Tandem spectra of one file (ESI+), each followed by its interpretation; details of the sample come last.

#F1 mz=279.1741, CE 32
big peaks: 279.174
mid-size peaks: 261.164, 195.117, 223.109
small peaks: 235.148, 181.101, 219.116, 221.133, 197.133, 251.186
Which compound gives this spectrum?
Composition C20H23O+; not identified further. (p = 0.97). Retention time: 573 s.
Peak formulas, by exact mass: 279.174 = precursor; 261.164 = C20H21+ (loss of H2O); 235.148 = C18H19+ (loss of C2H4O); 221.133 = C17H17+ (loss of C3H6O); 219.116 = C17H15+ (loss of C3H8O); 197.133 = C15H17+ (loss of C5H6O); 195.117 = C15H15+ (loss of C5H8O); 181.101 = C14H13+ (loss of C6H10O)

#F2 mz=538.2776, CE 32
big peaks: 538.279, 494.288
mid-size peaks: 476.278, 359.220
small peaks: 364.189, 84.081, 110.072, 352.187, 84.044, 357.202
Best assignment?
Composition C29H41NNaO7+; not identified further. Another ion of the same compound would help confirm this. (p = 0.95). Retention time: 575 s.
Peak formulas, by exact mass: 538.279 = precursor; 494.288 = C28H41NNaO5+ (loss of CO2); 476.278 = C28H39NNaO4+ (loss of CH2O3); 364.189 = C21H27NNaO3+; 359.220 = C20H32NaO4+; 84.081 = C5H10N+; 84.044 = C4H6NO+

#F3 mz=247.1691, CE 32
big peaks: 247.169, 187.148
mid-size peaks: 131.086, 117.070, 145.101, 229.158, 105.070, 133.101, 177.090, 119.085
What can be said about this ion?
Composition C16H23O2+; not identified further. (p = 1.00). Retention time: 575 s.
Peak formulas, by exact mass: 247.169 = precursor; 229.158 = C16H21O+ (loss of H2O); 187.148 = C14H19+ (loss of C2H4O2); 177.090 = C11H13O2+ (loss of C5H10); 145.101 = C11H13+; 133.101 = C10H13+; 131.086 = C10H11+; 119.085 = C9H11+; 117.070 = C9H9+; 105.070 = C8H9+

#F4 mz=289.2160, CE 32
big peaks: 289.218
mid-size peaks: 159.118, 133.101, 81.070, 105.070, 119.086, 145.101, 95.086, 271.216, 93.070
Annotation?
Composition C19H29O2+; not identified further. (p = 1.00). Retention time: 576 s.
Peak formulas, by exact mass: 289.218 = precursor; 159.118 = C12H15+; 145.101 = C11H13+; 133.101 = C10H13+; 119.086 = C9H11+; 105.070 = C8H9+; 95.086 = C7H11+; 93.070 = C7H9+; 81.070 = C6H9+

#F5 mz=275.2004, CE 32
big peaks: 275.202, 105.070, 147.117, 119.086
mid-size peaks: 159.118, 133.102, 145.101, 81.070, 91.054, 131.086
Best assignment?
Composition C18H27O2+; not identified further. Class: Fatty Acyls. (p = 1.00). Retention time: 576 s.
Peak formulas, by exact mass: 275.202 = precursor; 159.118 = C12H15+; 147.117 = C11H15+; 145.101 = C11H13+; 133.102 = C10H13+; 131.086 = C10H11+; 119.086 = C9H11+; 105.070 = C8H9+; 91.054 = C7H7+; 81.070 = C6H9+

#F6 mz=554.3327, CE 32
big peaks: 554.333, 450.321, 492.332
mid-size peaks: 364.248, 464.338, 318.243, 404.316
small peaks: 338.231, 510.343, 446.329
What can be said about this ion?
Precursor ion composition C29H48NO9+; no structure assigned. Retention time: 577 s.
Peak formulas, by exact mass: 554.333 = precursor; 510.343 = C28H48NO7+ (loss of CO2); 492.332 = C28H46NO6+ (loss of CH2O3); 464.338 = C27H46NO5+ (loss of C2H2O4); 450.321 = C26H44NO5+; 404.316 = C25H42NO3+; 364.248 = C21H34NO4+; 318.243 = C20H32NO2+

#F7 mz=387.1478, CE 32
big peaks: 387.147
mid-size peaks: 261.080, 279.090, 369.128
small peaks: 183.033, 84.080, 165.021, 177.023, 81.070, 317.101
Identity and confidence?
No annotation. Retention time: 577 s.

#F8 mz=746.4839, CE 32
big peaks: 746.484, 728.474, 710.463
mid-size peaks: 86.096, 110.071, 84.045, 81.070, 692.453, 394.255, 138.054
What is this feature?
Composition C42H68NO10+; not identified further. (p = 0.94). Retention time: 579 s.
Peak formulas, by exact mass: 746.484 = precursor; 728.474 = C42H66NO9+ (loss of H2O); 710.463 = C42H64NO8+ (loss of 2 H2O); 692.453 = C42H62NO7+ (loss of 3 H2O); 138.054 = C7H8NO2+; 86.096 = C5H12N+; 84.045 = C4H6NO+; 81.070 = C6H9+

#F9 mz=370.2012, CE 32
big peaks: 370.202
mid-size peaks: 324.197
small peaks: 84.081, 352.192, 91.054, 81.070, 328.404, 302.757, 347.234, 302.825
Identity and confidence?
Composition C22H28NO4+; not identified further. (p = 0.93). Retention time: 581 s.
Peak formulas, by exact mass: 370.202 = precursor; 352.192 = C22H26NO3+ (loss of H2O); 324.197 = C21H26NO2+ (loss of CH2O2); 91.054 = C7H7+; 84.081 = C5H10N+; 81.070 = C6H9+

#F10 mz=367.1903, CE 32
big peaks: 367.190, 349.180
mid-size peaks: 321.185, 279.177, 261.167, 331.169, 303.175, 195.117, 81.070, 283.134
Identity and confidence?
Composition C23H27O4+; not identified further. (p = 0.98). Retention time: 582 s.
Peak formulas, by exact mass: 367.190 = precursor; 349.180 = C23H25O3+ (loss of H2O); 331.169 = C23H23O2+ (loss of 2 H2O); 321.185 = C22H25O2+ (loss of CH2O2); 303.175 = C22H23O+ (loss of CH2O2 + H2O); 283.134 = C18H19O3+ (loss of C5H8O); 195.117 = C15H15+; 81.070 = C6H9+

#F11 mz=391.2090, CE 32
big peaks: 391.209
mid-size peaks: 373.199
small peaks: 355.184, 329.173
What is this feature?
Composition C20H32NaO6+; not identified further. (p = 0.99). Retention time: 583 s.
Peak formulas, by exact mass: 391.209 = precursor; 373.199 = C20H30NaO5+ (loss of H2O); 329.173 = C18H26NaO4+ (loss of C2H6O2)

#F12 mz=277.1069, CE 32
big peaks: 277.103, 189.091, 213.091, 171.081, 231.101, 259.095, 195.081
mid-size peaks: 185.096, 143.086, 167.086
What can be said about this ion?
Unknown. Retention time: 583 s.

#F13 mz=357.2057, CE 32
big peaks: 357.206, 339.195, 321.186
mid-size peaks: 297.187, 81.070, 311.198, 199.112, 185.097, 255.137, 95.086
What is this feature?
Composition C22H29O4+; not identified further. (p = 0.99). Retention time: 583 s.
Peak formulas, by exact mass: 357.206 = precursor; 339.195 = C22H27O3+ (loss of H2O); 321.186 = C22H25O2+ (loss of 2 H2O); 255.137 = C17H19O2+; 199.112 = C14H15O+; 185.097 = C13H13O+; 95.086 = C7H11+; 81.070 = C6H9+

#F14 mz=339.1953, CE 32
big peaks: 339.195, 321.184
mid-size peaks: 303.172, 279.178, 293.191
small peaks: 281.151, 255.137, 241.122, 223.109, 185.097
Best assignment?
Composition C22H27O3+; not identified further. (p = 0.99). Retention time: 584 s.
Peak formulas, by exact mass: 339.195 = precursor; 321.184 = C22H25O2+ (loss of H2O); 241.122 = C16H17O2+ (loss of C6H10O)

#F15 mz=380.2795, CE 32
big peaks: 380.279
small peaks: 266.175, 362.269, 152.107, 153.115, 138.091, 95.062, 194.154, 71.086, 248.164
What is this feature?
Composition C22H38NO4+; not identified further. (p = 0.99). Retention time: 584 s.
Peak formulas, by exact mass: 380.279 = precursor; 362.269 = C22H36NO3+ (loss of H2O); 266.175 = C15H24NO3+; 248.164 = C15H22NO2+; 194.154 = C12H20NO+; 152.107 = C9H14NO+; 138.091 = C8H12NO+; 71.086 = C5H11+

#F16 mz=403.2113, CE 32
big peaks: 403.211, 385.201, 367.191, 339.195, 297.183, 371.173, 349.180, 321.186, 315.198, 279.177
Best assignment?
Composition C23H31O6+; not identified further. (p = 0.98). Retention time: 584 s.
Peak formulas, by exact mass: 403.211 = precursor; 385.201 = C23H29O5+ (loss of H2O); 367.191 = C23H27O4+ (loss of 2 H2O); 349.180 = C23H25O3+ (loss of 3 H2O); 339.195 = C22H27O3+ (loss of CH2O2 + H2O); 321.186 = C22H25O2+ (loss of CH6O4)

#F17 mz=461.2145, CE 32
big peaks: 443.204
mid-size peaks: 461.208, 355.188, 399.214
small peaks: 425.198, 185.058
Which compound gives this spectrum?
C23H34NaO8+; most likely C23H34O8 as [M+Na]+. No structure assigned. (p = 0.94). Retention time: 584 s.
Peak formulas, by exact mass: 443.204 = C23H32NaO7+ (loss of H2O); 399.214 = C22H32NaO5+ (loss of CH2O3); 355.188 = C20H28NaO4+

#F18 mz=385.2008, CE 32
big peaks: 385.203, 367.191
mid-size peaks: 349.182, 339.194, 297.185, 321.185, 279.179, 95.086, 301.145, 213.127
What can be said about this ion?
Composition C23H29O5+; not identified further. (p = 0.94) May be an in-source fragment of F16. Retention time: 584 s.
Peak formulas, by exact mass: 385.203 = precursor; 367.191 = C23H27O4+ (loss of H2O); 321.185 = C22H25O2+ (loss of CH2O2 + H2O); 301.145 = C18H21O4+ (loss of C5H8O); 297.185 = C20H25O2+ (loss of C3H4O3); 213.127 = C15H17O+; 95.086 = C7H11+

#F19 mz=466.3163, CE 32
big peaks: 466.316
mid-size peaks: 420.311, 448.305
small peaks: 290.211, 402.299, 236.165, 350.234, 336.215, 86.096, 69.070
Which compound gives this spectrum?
Composition C26H44NO6+; not identified further. (p = 0.98). Retention time: 586 s.
Peak formulas, by exact mass: 466.316 = precursor; 448.305 = C26H42NO5+ (loss of H2O); 420.311 = C25H42NO4+ (loss of CH2O2); 350.234 = C20H32NO4+; 290.211 = C18H28NO2+; 236.165 = C14H22NO2+; 86.096 = C5H12N+; 69.070 = C5H9+

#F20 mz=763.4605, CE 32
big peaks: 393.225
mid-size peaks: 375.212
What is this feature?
Composition C40H68NaO12+; not identified further. (p = 0.94). Retention time: 586 s.
Peak formulas, by exact mass: 393.225 = C20H34NaO6+; 375.212 = C29H27+

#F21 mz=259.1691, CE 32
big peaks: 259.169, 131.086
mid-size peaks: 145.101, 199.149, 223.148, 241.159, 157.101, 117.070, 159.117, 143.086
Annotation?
Composition C17H23O2+; not identified further. (p = 1.00). Retention time: 586 s.
Peak formulas, by exact mass: 259.169 = precursor; 241.159 = C17H21O+ (loss of H2O); 223.148 = C17H19+ (loss of 2 H2O); 199.149 = C15H19+ (loss of C2H4O2); 159.117 = C12H15+; 157.101 = C12H13+; 145.101 = C11H13+; 143.086 = C11H11+; 131.086 = C10H11+; 117.070 = C9H9+

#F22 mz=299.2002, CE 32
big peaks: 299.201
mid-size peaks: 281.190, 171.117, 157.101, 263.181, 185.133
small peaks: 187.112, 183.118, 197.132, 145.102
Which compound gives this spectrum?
Composition C20H27O2+; not identified further. (p = 1.00). Retention time: 587 s.
Peak formulas, by exact mass: 299.201 = precursor; 281.190 = C20H25O+ (loss of H2O); 263.181 = C20H23+ (loss of 2 H2O); 197.132 = C15H17+; 187.112 = C13H15O+; 185.133 = C14H17+; 183.118 = C14H15+; 171.117 = C13H15+; 157.101 = C12H13+; 145.102 = C11H13+

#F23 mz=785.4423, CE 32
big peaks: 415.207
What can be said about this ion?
Unknown. Retention time: 587 s.

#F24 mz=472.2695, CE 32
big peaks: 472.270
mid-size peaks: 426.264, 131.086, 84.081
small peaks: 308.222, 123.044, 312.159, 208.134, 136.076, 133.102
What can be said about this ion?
Composition C27H38NO6+; not identified further. Class: Carboxylic acids and derivatives. (p = 0.99). Retention time: 590 s.
Peak formulas, by exact mass: 472.270 = precursor; 426.264 = C26H36NO4+ (loss of CH2O2); 312.159 = C19H22NO3+; 308.222 = C18H30NO3+; 208.134 = C12H18NO2+; 136.076 = C8H10NO+; 133.102 = C10H13+; 131.086 = C10H11+; 123.044 = C7H7O2+; 84.081 = C5H10N+

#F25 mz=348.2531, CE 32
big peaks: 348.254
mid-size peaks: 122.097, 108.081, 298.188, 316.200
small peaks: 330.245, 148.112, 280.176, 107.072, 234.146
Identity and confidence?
Composition C21H34NO3+; not identified further. (p = 0.93). Retention time: 591 s.
Peak formulas, by exact mass: 348.254 = precursor; 148.112 = C10H14N+; 122.097 = C8H12N+; 108.081 = C7H10N+

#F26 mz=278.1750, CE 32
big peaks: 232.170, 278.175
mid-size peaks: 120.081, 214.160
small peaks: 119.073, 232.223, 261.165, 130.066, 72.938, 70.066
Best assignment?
C16H24NO3+; most likely C16H23NO3 as [M+H]+. No structure assigned. (p = 0.98). Retention time: 594 s.
Ranked candidates for C16H23NO3 [M+H]+: CCCCCC(=O)CNC(Cc1ccccc1)C(=O)O (in silico) (18%); other (82%)
Peak formulas, by exact mass: 278.175 = precursor; 232.170 = C15H22NO+ (loss of CH2O2); 214.160 = C15H20N+ (loss of CH2O2 + H2O); 120.081 = C8H10N+

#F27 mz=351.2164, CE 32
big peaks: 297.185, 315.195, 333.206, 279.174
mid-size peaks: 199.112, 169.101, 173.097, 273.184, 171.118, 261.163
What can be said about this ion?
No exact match. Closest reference: 3a-7,12-diketo-cholanic-acid, CC(CCC(=O)O)C1CCC2C3C(=O)CC4CC(O)CCC4(C)C3CC(=O)C12C ([M+H]+ 405.2636), shifted by -54.0470 (-C4H6). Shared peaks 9, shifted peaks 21. That gives C20H30O5 ([M+H]+). The formula is firmer than the structure. Retention time: 594 s.
Peak formulas, by exact mass: 333.206 = C20H29O4+ (loss of H2O); 315.195 = C20H27O3+ (loss of 2 H2O); 297.185 = C20H25O2+ (loss of 3 H2O); 279.174 = C20H23O+ (loss of H8O4); 173.097 = C12H13O+; 171.118 = C13H15+; 169.101 = C13H13+

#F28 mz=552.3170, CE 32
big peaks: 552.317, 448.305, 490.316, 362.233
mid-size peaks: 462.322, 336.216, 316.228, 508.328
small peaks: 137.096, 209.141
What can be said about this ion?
Formula C29H45NO9 ([M+H]+), rings plus double bonds: 8. No structure assigned. Retention time: 594 s.
Peak formulas, by exact mass: 552.317 = precursor; 508.328 = C28H46NO7+ (loss of CO2); 490.316 = C28H44NO6+ (loss of CH2O3); 462.322 = C27H44NO5+ (loss of C2H2O4); 448.305 = C26H42NO5+; 362.233 = C21H32NO4+; 316.228 = C20H30NO2+; 209.141 = C12H19NO2+•; 137.096 = C9H13O+

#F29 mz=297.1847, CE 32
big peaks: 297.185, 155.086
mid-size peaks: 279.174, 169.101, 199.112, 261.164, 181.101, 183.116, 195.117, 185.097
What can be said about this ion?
Composition C20H25O2+; not identified further. (p = 1.00). Retention time: 594 s.
Peak formulas, by exact mass: 297.185 = precursor; 279.174 = C20H23O+ (loss of H2O); 261.164 = C20H21+ (loss of 2 H2O); 199.112 = C14H15O+ (loss of C6H10O); 195.117 = C15H15+; 185.097 = C13H13O+; 183.116 = C14H15+; 181.101 = C14H13+; 169.101 = C13H13+; 155.086 = C12H11+

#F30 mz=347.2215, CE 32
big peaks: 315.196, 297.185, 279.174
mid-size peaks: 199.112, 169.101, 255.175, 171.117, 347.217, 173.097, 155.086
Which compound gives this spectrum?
Composition C21H31O4+; not identified further. (p = 1.00). Retention time: 594 s.
Peak formulas, by exact mass: 315.196 = C20H27O3+ (loss of CH4O); 297.185 = C20H25O2+ (loss of CH6O2); 279.174 = C20H23O+ (loss of CH8O3); 255.175 = C18H23O+ (loss of C3H8O3); 199.112 = C14H15O+; 171.117 = C13H15+; 169.101 = C13H13+; 155.086 = C12H11+

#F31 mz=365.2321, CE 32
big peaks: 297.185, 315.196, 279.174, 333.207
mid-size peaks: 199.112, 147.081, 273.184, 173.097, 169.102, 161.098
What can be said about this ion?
Composition C21H33O5+; not identified further. (p = 0.98). Retention time: 594 s.
Peak formulas, by exact mass: 333.207 = C20H29O4+ (loss of CH4O); 315.196 = C20H27O3+ (loss of CH6O2); 297.185 = C20H25O2+ (loss of CH8O3); 279.174 = C20H23O+ (loss of CH10O4); 199.112 = C14H15O+; 173.097 = C12H13O+; 169.102 = C13H13+; 147.081 = C10H11O+

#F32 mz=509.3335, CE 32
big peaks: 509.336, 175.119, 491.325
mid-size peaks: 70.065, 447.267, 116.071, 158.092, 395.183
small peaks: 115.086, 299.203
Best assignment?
C26H45N4O6+; most likely C26H44N4O6 as [M+H]+. No structure assigned. (p = 0.91). Retention time: 595 s.
Ranked candidates for C26H44N4O6 [M+H]+: CCCCCC(O)C=CC1C(O)CC(=O)C1CC=CCCCC(=O)NC(CCCNC(=N)N)C(=O)O (in silico) (7%); CCCCCC(O)C=CC1OC2CC(O2)C1CC=CCCCC(=O)NC(CCCNC(=N)N)C(=O)O (in silico) (3%); other (90%)
Peak formulas, by exact mass: 509.336 = precursor; 491.325 = C26H43N4O5+ (loss of H2O); 175.119 = C6H15N4O2+; 158.092 = C6H12N3O2+; 116.071 = C5H10NO2+; 115.086 = C5H11N2O+; 70.065 = C4H8N+

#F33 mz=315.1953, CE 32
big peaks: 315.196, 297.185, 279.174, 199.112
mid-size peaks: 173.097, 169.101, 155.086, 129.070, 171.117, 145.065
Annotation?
Composition C20H27O3+; not identified further. (p = 1.00) Co-elutes with F27, which gives this ion as a fragment: possibly formed in the source. Retention time: 596 s.
Peak formulas, by exact mass: 315.196 = precursor; 297.185 = C20H25O2+ (loss of H2O); 279.174 = C20H23O+ (loss of 2 H2O); 199.112 = C14H15O+; 173.097 = C12H13O+; 171.117 = C13H15+; 169.101 = C13H13+; 155.086 = C12H11+; 145.065 = C10H9O+; 129.070 = C10H9+

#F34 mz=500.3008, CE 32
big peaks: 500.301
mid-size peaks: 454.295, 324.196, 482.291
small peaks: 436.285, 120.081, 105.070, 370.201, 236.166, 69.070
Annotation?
C29H42NO6+; most likely C29H41NO6 as [M+H]+. No structure assigned. (p = 0.98). Retention time: 596 s.
Peak formulas, by exact mass: 500.301 = precursor; 482.291 = C29H40NO5+ (loss of H2O); 454.295 = C28H40NO4+ (loss of CH2O2); 436.285 = C28H38NO3+ (loss of CH2O2 + H2O); 370.201 = C22H28NO4+; 324.196 = C21H26NO2+; 120.081 = C8H10N+; 105.070 = C8H9+; 69.070 = C5H9+

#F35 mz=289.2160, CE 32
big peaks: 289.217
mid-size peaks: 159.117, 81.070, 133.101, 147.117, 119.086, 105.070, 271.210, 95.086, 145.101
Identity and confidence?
Composition C19H29O2+; not identified further. (p = 1.00). Retention time: 596 s.
Peak formulas, by exact mass: 289.217 = precursor; 159.117 = C12H15+; 147.117 = C11H15+; 145.101 = C11H13+; 133.101 = C10H13+; 119.086 = C9H11+; 105.070 = C8H9+; 95.086 = C7H11+; 81.070 = C6H9+

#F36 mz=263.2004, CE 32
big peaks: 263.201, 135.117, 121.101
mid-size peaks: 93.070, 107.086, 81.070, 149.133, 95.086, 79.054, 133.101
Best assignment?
Composition C17H27O2+; not identified further. (p = 1.00). Retention time: 597 s.
Peak formulas, by exact mass: 263.201 = precursor; 149.133 = C11H17+; 135.117 = C10H15+; 133.101 = C10H13+; 121.101 = C9H13+; 107.086 = C8H11+; 95.086 = C7H11+; 93.070 = C7H9+; 81.070 = C6H9+; 79.054 = C6H7+

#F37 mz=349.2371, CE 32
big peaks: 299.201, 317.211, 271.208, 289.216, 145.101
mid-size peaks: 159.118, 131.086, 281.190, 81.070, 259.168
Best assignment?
Composition C21H33O4+; not identified further. (p = 1.00). Retention time: 597 s.
Peak formulas, by exact mass: 317.211 = C20H29O3+ (loss of CH4O); 299.201 = C20H27O2+ (loss of CH6O2); 289.216 = C19H29O2+ (loss of C2H4O2); 281.190 = C20H25O+ (loss of CH8O3); 159.118 = C12H15+; 145.101 = C11H13+; 131.086 = C10H11+; 81.070 = C6H9+

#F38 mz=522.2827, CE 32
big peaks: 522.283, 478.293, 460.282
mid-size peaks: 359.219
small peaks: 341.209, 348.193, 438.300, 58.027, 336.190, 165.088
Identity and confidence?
C29H41NNaO6+; most likely C29H41NO6 as [M+Na]+. No structure assigned. (p = 0.91). Retention time: 597 s.
Peak formulas, by exact mass: 522.283 = precursor; 478.293 = C28H41NNaO4+ (loss of CO2); 460.282 = C28H39NNaO3+ (loss of CH2O3); 359.219 = C20H32NaO4+; 348.193 = C21H27NNaO2+; 341.209 = C20H30NaO3+; 165.088 = C8H14NaO2+

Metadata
Source: Homo sapiens
Mass spectrometer: Thermo Q Exactive HF-X Orbitrap
Preparation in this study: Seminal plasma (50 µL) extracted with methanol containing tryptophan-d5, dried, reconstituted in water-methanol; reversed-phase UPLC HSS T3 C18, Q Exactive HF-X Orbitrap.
Material: seminal plasma
Clinical group: low semen quality
Birth outcome: Not-live birth
This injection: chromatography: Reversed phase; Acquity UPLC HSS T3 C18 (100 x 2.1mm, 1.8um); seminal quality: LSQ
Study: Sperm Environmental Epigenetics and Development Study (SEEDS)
